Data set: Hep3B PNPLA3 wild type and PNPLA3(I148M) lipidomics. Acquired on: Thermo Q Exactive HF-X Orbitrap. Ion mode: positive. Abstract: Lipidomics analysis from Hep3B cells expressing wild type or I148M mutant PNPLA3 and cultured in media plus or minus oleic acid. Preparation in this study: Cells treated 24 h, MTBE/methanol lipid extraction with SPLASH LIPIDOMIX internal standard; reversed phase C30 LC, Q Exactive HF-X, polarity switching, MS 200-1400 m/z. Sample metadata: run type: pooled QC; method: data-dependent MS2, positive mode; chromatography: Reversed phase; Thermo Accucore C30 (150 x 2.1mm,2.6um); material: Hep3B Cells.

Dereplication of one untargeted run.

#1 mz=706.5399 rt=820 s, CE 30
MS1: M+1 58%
[61.9483, 8] [85.1095, 7] [86.0971, 7] [C5H12N+] [106.9136, 7] [140.0997, 7] [184.0731, 100] [C5H15NO4P+] [302.7885, 61] [314.9630, 8] [331.7242, 10] [355.9871, 7] [406.7969, 7] [440.3175, 9] [504.1489, 7] [587.0499, 9]
Annotation: Level 3: PC 30:0 | C38H76NO8P | [M+H]+.

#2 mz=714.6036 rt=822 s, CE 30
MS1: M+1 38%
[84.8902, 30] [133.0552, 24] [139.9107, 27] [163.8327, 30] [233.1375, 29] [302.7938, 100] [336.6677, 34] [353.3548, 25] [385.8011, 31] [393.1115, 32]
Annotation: No annotation.

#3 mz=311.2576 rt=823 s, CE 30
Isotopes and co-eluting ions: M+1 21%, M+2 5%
[57.0341, 22] [C3H5O+] [67.0548, 28] [C5H7+] [69.0704, 53] [C5H9+] [71.0860, 19] [C5H11+] [81.0703, 49] [C6H9+] [83.0860, 58] [C6H11+] [93.0702, 17] [C7H9+] [95.0858, 44] [C7H11+] [97.1015, 41] [C7H13+] [109.1014, 22] [C8H13+] [121.1012, 42] [C9H13+] [135.1167, 41] [C10H15+] [149.1324, 17] [C11H17+] [311.2573, 100] [C19H35O3+ precursor]
Annotation: The ion is C19H35O3+. Class: Glycerolipids.

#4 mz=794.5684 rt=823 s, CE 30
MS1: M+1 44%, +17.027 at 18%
[57.0705, 21] [C4H9+] [67.0547, 12] [C5H7+] [71.0861, 23] [C5H11+] [81.0704, 22] [C6H9+] [85.1016, 17] [C6H13+] [91.0545, 14] [C7H7+] [93.0701, 13] [C7H9+] [95.0859, 22] [C7H11+] [105.0700, 14] [C8H9+] [109.1013, 16] [C8H13+] [119.0855, 15] [C9H11+] [184.0733, 100] [C5H15NO4P+] [302.7861, 15] [653.5489, 31]
Annotation: The ion is C45H81NO8P+. Class: Glycerophospholipids.

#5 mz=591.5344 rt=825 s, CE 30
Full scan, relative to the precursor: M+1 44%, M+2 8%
[57.0705, 70] [C4H9+] [67.0547, 37] [C5H7+] [69.0704, 68] [C5H9+] [71.0861, 68] [C5H11+] [81.0704, 60] [C6H9+] [83.0860, 68] [C6H11+] [85.1016, 40] [C6H13+] [95.0858, 100] [C7H11+] [97.1015, 41] [C7H13+] [109.1013, 49] [C8H13+] [121.1012, 30] [C9H13+] [123.1168, 25] [C9H15+] [135.1166, 29] [C10H15+] [302.7899, 38]
Annotation: Likely formula C38H72O5 ([M+H-H2O]+, ion C38H71O4+).

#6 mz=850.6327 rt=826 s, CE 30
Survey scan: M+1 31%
[78.9916, 7] [184.0730, 100] [C5H15NO4P+] [213.2726, 40] [226.2005, 8] [359.7233, 7] [394.1238, 8] [589.7869, 8] [664.8536, 8]
Annotation: Precursor ion composition C49H89NO8P+; no structure assigned.

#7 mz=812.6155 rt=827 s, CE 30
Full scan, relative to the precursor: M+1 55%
[86.0968, 4] [C5H12N+] [184.0731, 100] [C5H15NO4P+]
Annotation: [M+H]+ of PC 38:3, C46H86NO8P.

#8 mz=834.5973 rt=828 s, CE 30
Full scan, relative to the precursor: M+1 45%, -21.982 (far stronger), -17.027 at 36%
[86.0967, 23] [C5H12N+] [89.0600, 15] [144.8827, 15] [146.9817, 100] [C2H5NaO4P+] [172.9128, 16] [184.0731, 76] [192.0326, 15] [229.1453, 17] [240.1369, 16] [302.7953, 50] [415.7106, 17] [629.5492, 21] [C39H74NaO4+] [651.5282, 46]
Annotation: [M+Na]+ of PC 38:3, C46H86NO8P. This ion alone may not settle the call.

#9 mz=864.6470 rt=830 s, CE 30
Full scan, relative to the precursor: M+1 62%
[86.0967, 5] [C5H12N+] [184.0731, 100] [C5H15NO4P+] [302.7942, 6]
Annotation: [M+H]+ of PC 42:5, C50H90NO8P (rule-based lipid annotation).

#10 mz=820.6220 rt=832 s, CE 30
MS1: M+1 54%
[184.0730, 100] [C5H15NO4P+] [302.7815, 11] [302.8038, 8]
Annotation: ether phosphatidylcholine; PC O-40:6; C48H86NO7P; [M+H]+.

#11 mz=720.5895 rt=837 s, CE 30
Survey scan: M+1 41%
[184.0731, 100] [C5H15NO4P+]
Annotation: Level 3: PC O-32:0 | C40H82NO7P | [M+H]+.

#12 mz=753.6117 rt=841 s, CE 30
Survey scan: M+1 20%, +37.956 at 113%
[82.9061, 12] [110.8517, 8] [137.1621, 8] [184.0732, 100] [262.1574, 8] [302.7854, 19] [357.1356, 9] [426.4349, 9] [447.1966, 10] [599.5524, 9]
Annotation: Unassigned.

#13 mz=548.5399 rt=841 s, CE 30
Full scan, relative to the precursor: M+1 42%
[70.0746, 4] [93.0704, 5] [C7H9+] [236.2372, 47] [C16H30N+] [243.1368, 4] [252.2683, 14] [C17H34N+] [264.2680, 100] [282.2780, 22] [302.7827, 12] [302.8024, 8] [372.0833, 5] [400.6685, 5] [413.3283, 5] [494.2106, 4]
Annotation: Level 3: Cer 36:1;O2 | C36H71NO3 | [M+H-H2O]+.

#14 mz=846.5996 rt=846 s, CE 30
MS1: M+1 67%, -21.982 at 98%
[80.8954, 28] [105.0700, 31] [C8H9+] [162.9771, 25] [183.8021, 26] [184.0728, 88] [C5H15NO4P+] [215.2331, 28] [224.7830, 31] [234.2321, 27] [302.7981, 100] [393.9983, 28] [420.0641, 27] [424.8891, 32] [663.7516, 27] [702.1361, 31]
Annotation: Precursor ion composition C49H85NO8P+; no structure assigned.

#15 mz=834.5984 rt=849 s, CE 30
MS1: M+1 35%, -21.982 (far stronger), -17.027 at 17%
[66.8817, 24] [89.0601, 41] [105.0383, 24] [133.0860, 32] [146.9812, 40] [C2H5NaO4P+] [184.0729, 100] [203.0806, 24] [C7H17NaO3P+] [255.2286, 26] [302.7862, 46] [369.0629, 29] [456.7596, 29] [529.5310, 26] [705.0305, 27]
Annotation: The ion is C46H86NNaO8P+. Class: Glycerophospholipids. This ion alone may not settle the call.

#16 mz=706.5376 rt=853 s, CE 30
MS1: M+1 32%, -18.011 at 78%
[57.9182, 12] [65.0582, 10] [78.9328, 14] [95.0858, 13] [C7H11+] [132.8485, 11] [156.8066, 12] [158.8912, 10] [184.0733, 100] [C5H15NO4P+] [302.7851, 29] [302.8018, 13] [488.1626, 14] [562.4415, 14]
Annotation: Fragments are those of a phosphatidylcholine. Mass fits PC 30:0, C38H76NO8P, as [M+H]+.

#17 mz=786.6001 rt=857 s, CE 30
[86.0968, 4] [C5H12N+] [184.0730, 100] [C5H15NO4P+] [185.0765, 7]
Annotation: The ion is C44H85NO8P+. Class: Glycerophospholipids.

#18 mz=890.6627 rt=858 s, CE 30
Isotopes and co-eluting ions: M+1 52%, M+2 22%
[86.0969, 7] [C5H12N+] [184.0731, 100] [C5H15NO4P+] [302.7916, 16]
Annotation: Fragments are those of a phosphatidylcholine. Mass fits PC 44:6, C52H92NO8P, as [M+H]+.

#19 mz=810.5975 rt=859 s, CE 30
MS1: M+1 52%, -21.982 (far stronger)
[86.0968, 27] [C5H12N+] [95.0858, 4] [C7H11+] [146.9815, 100] [C2H5NaO4P+] [184.0731, 16] [605.5494, 21] [C37H74NaO4+] [627.5315, 22]
Annotation: [M+Na]+ of PC 36:1, C44H86NO8P. This ion alone may not settle the call.

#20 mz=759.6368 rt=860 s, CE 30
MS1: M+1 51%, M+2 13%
[184.0731, 100] [C5H15NO4P+]
Annotation: [M+H]+ of SM 38:1;O2, C43H87N2O6P.

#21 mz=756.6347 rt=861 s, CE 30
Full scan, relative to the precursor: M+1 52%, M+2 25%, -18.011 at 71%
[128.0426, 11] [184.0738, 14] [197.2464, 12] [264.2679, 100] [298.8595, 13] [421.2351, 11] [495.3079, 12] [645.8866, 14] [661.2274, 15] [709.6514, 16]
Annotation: Lipid: HexCer 18:1;O2/20:0 (C44H85NO8, [M+H]+).

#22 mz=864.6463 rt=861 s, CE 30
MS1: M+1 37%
[86.0969, 4] [C5H12N+] [184.0730, 100] [C5H15NO4P+]
Annotation: Likely formula C50H90NO8P ([M+H]+, ion C50H91NO8P+).

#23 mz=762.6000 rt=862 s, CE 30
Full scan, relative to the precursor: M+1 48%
[86.0969, 4] [C5H12N+] [184.0731, 100] [C5H15NO4P+]
Annotation: [M+H]+ of PC 34:0, C42H84NO8P.

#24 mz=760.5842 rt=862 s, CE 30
[184.0731, 100] [C5H15NO4P+] [185.0766, 6]
Annotation: Likely formula C42H82NO8P ([M+H]+, ion C42H83NO8P+). Class: Glycerophospholipids.

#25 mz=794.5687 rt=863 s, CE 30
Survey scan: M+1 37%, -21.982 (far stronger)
[62.9216, 11] [86.0969, 13] [C5H12N+] [120.9661, 53] [164.0083, 66] [C2H8NNaO4P+] [184.0731, 100] [302.7806, 16] [483.2832, 11] [631.5640, 33] [C39H76NaO4+] [653.5447, 30]
Annotation: The ion is C43H82NNaO8P+. Class: Glycerophospholipids. This ion alone may not settle the call.

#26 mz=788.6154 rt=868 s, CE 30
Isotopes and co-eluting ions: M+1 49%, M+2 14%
[184.0731, 100] [C5H15NO4P+]
Annotation: Likely formula C44H86NO8P ([M+H]+, ion C44H87NO8P+). Class: Glycerophospholipids.

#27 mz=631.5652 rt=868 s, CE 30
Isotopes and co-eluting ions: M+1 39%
[55.0549, 26] [C4H7+] [57.0705, 26] [C4H9+] [67.0548, 42] [C5H7+] [69.0704, 81] [C5H9+] [81.0703, 79] [C6H9+] [83.0860, 83] [C6H11+] [95.0858, 100] [C7H11+] [97.1015, 68] [C7H13+] [109.1013, 57] [C8H13+] [111.1170, 31] [C8H15+] [121.1012, 47] [C9H13+] [123.1168, 26] [C9H15+] [135.1167, 52] [C10H15+] [631.5646, 23] [C41H75O4+ precursor]
Annotation: The ion is C41H75O4+. Class: Glycerolipids.

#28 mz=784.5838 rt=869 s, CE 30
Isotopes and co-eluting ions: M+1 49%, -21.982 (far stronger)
[57.0705, 9] [C4H9+] [71.0859, 9] [C5H11+] [81.0703, 6] [C6H9+] [83.0858, 6] [C6H11+] [85.1015, 8] [C6H13+] [86.0968, 27] [C5H12N+] [95.0858, 8] [C7H11+] [146.9816, 91] [C2H5NaO4P+] [184.0731, 100] [302.7850, 18] [579.5339, 19] [C35H72NaO4+] [601.5139, 20] [643.5629, 10] [702.5640, 6]
Annotation: The ion is C42H84NNaO8P+. Class: Glycerophospholipids.

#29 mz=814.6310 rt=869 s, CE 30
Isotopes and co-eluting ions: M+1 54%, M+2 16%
[86.0969, 4] [C5H12N+] [184.0731, 100] [C5H15NO4P+]
Annotation: Likely formula C46H88NO8P ([M+H]+, ion C46H89NO8P+). Class: Glycerophospholipids.

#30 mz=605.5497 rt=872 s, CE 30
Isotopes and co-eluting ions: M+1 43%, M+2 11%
[57.0705, 84] [C4H9+] [67.0548, 44] [C5H7+] [69.0704, 64] [C5H9+] [71.0861, 82] [C5H11+] [81.0703, 76] [C6H9+] [83.0860, 73] [C6H11+] [85.1016, 52] [C6H13+] [95.0858, 100] [C7H11+] [97.1015, 60] [C7H13+] [109.1013, 64] [C8H13+] [111.1170, 34] [C8H15+] [121.1013, 33] [C9H13+] [135.1167, 34] [C10H15+] [605.5488, 32] [C39H73O4+ precursor]
Annotation: The ion is C39H73O4+. Class: Glycerolipids.
